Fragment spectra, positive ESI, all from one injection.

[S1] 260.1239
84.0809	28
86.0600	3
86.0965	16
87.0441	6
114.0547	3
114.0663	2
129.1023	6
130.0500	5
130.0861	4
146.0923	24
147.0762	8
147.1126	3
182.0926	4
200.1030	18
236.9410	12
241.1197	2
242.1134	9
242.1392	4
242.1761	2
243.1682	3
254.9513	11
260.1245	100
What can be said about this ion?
Fragment formulas: 200.1030 C8H14N3O3+, 146.0923 C5H12N3O2+, 86.0965 C5H12N+, 84.0809 C5H10N+. C10H18N3O5+; most likely C10H17N3O5 as [M+H]+. No structure assigned. Estimated probability 0.85. Elutes at 0.4 min.

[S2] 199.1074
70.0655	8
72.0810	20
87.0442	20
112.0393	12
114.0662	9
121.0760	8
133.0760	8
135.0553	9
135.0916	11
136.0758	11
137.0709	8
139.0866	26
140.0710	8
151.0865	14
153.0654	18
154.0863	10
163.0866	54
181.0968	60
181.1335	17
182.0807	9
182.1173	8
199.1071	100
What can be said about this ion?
Fragment formulas: 181.0968 C9H13N2O2+, 163.0866 C9H11N2O+, 153.0654 C7H9N2O2+, 139.0866 C7H11N2O+, 87.0442 C4H7O2+, 72.0810 C4H10N+. Ion formula C9H15N2O3+; adduct and structure open. Estimated probability 0.99. Elutes at 0.4 min.

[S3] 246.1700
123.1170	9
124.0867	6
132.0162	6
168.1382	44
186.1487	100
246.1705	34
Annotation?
Ion formula C12H24NO4+; adduct and structure open. Class: Carboxylic acids and derivatives. Estimated probability 0.97. Elutes at 2.7 min.

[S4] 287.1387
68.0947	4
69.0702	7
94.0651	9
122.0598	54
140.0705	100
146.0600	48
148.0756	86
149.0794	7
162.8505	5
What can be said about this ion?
Fragment formulas: 148.0756 C9H10NO+, 140.0705 C7H10NO2+. C16H19N2O3+; most likely C16H18N2O3 as [M+H]+. No structure assigned. Estimated probability 0.75. Elutes at 2.7 min.

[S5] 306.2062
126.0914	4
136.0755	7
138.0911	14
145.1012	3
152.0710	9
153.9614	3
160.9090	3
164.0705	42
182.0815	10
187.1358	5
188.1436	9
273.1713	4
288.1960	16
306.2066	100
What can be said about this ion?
Assigned ions: 288.1960 C18H26NO2+, 188.1436 C13H18N+, 182.0815 C9H12NO3+, 164.0705 C9H10NO2+, 152.0710 C8H10NO2+, 138.0911 C8H12NO+. C18H28NO3+; most likely C18H27NO3 as [M+H]+. No structure assigned. Estimated probability 0.82. Elutes at 3.0 min.

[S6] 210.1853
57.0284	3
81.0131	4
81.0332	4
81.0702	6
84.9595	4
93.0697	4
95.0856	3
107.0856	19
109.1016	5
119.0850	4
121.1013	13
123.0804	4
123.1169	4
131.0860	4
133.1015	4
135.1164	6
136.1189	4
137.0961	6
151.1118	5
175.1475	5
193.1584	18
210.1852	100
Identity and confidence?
Assigned ions: 193.1584 C13H21O+, 121.1013 C9H13+, 107.0856 C8H11+. Ion formula C13H24NO+; adduct and structure open. Estimated probability 0.99. Elutes at 3.1 min.

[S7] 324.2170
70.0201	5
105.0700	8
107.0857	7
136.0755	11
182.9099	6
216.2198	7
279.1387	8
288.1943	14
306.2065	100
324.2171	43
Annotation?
C18H30NO4+; most likely C18H29NO4 as [M+H]+. No structure assigned. Estimated probability 0.94. Elutes at 3.3 min.

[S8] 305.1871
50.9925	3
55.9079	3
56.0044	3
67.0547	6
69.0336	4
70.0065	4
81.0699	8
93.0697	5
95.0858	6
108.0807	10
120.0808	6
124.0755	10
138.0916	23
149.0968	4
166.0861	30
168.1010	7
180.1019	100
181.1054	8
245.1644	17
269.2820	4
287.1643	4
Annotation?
Main product ions: 180.1019 C10H14NO2+, 166.0861 C9H12NO2+. Ion formula C17H25N2O3+; adduct and structure open. Estimated probability 0.98. Elutes at 3.4 min.

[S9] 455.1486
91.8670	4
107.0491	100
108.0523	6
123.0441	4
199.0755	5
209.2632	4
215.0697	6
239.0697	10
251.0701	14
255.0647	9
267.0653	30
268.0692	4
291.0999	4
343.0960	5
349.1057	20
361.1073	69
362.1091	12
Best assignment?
Fragment formulas: 361.1073 C22H17O5+, 267.0653 C16H11O4+, 255.0647 C15H11O4+, 251.0701 C16H11O3+, 239.0697 C15H11O3+, 107.0491 C7H7O+. C28H23O6+; most likely C28H22O6 as [M+H]+. No structure assigned. Estimated probability 1.00. Elutes at 3.4 min.
Possible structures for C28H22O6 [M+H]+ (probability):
Ampelopsin F, Oc1ccc(C2c3c(O)cc(O)cc3C3c4c(O)cc(O)cc4C2C3c2ccc(O)cc2)cc1: 36%
Oc1ccc(CC2=C(c3cc(O)cc(O)c3)C(c3ccc(O)cc3)c3c(O)cc(O)cc32)cc1: 19%
Pallidol, Oc1ccc(C2c3c(O)cc(O)cc3C3C(c4ccc(O)cc4)c4c(O)cc(O)cc4C23)cc1: 17%
Ampelopsin D, Oc1ccc(C=C2c3cc(O)cc(O)c3C(c3cc(O)cc(O)c3)C2c2ccc(O)cc2)cc1: 5%
Oc1ccc(C2c3cc(O)cc(O)c3C3C(c4ccc(O)cc4)c4cc(O)cc(O)c4C23)cc1: 3%
something else: 20%

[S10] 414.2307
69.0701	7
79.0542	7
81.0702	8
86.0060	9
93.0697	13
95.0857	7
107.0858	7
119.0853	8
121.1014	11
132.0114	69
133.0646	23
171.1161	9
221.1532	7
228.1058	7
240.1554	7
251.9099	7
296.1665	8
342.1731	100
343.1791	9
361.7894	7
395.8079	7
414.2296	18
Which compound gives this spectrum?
Main product ions: 342.1731 C17H28NO4S+, 133.0646 C9H9O+, 132.0114 C4H6NO2S+, 93.0697 C7H9+. Ion formula C21H36NO5S+; adduct and structure open. Estimated probability 0.93. Elutes at 4.3 min.

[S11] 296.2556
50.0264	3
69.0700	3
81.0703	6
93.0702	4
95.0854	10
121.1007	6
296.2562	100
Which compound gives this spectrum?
Ion formula C16H35NNaO2+; adduct and structure open. This ion alone may not settle the call. Estimated probability 0.94. Elutes at 5.0 min.

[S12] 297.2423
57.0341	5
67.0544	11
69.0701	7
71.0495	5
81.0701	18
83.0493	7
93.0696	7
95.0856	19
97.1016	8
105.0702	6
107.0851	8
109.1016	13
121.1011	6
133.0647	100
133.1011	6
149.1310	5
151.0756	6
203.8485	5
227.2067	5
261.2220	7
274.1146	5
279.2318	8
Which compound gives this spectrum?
Fragments: 133.0647 C9H9O+, 109.1016 C8H13+, 107.0851 C8H11+, 95.0856 C7H11+, 81.0701 C6H9+, 67.0544 C5H7+. Ion formula C18H33O3+; adduct and structure open. Estimated probability 1.00. Elutes at 5.3 min.

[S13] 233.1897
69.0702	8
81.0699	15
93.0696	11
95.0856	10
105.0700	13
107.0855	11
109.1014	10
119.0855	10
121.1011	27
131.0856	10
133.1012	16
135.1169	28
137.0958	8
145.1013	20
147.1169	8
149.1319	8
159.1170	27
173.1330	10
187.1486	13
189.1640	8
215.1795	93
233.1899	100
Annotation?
Fragments: 215.1795 C16H23+, 159.1170 C12H15+, 135.1169 C10H15+, 121.1011 C9H13+. Ion formula C16H25O+; adduct and structure open. Estimated probability 1.00. Elutes at 5.7 min.

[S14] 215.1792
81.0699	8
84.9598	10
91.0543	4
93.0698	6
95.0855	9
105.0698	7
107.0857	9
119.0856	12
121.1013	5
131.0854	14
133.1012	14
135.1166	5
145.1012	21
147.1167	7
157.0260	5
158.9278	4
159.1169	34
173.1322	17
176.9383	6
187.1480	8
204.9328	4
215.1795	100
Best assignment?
Assigned ions: 173.1322 C13H17+, 159.1169 C12H15+, 145.1012 C11H13+, 133.1012 C10H13+, 131.0854 C10H11+, 119.0856 C9H11+. Ion formula C16H23+; adduct and structure open. Estimated probability 1.00. Elutes at 5.7 min.

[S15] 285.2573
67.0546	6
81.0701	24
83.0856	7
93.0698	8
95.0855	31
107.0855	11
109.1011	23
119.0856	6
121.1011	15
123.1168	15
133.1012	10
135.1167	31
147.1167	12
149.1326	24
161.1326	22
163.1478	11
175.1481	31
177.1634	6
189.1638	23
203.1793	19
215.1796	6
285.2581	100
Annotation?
Assigned ions: 189.1638 C14H21+, 175.1481 C13H19+, 149.1326 C11H17+, 135.1167 C10H15+, 95.0855 C7H11+, 81.0701 C6H9+. Ion formula C21H33+; adduct and structure open. Class: Steroids and steroid derivatives. Estimated probability 1.00. Elutes at 5.7 min.
Possible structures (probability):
pregnanediol, CC(O)C1CCC2C3CCC4CC(O)CCC4(C)C3CCC12C as [M+H-2H2O]+: 41%
5alpha-pregnene-3beta-ol, C=CC1CCC2C3CCC4CC(O)CCC4(C)C3CCC12C as [M+H-H2O]+: 4%
something else: 55%

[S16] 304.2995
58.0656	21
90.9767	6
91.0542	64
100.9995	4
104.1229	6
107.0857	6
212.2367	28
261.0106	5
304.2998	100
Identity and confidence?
Ion formula C21H38N+; adduct and structure open. Estimated probability 1.00. Elutes at 6.3 min.

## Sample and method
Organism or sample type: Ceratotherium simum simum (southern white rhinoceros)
Acquired on: Q Exactive
Preparation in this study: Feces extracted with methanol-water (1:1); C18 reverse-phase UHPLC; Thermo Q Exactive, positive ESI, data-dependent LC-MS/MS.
This injection: method: C18 reverse phase, positive ESI, Q Exactive; extract: methanol-water (1:1); material: feces; setting: zoo; latitude and longitude as deposited: 32.88 N, 117.23 W; health: healthy; sex: female
Dataset: SD Zoo - Rhino fecal samples 2019
Accession: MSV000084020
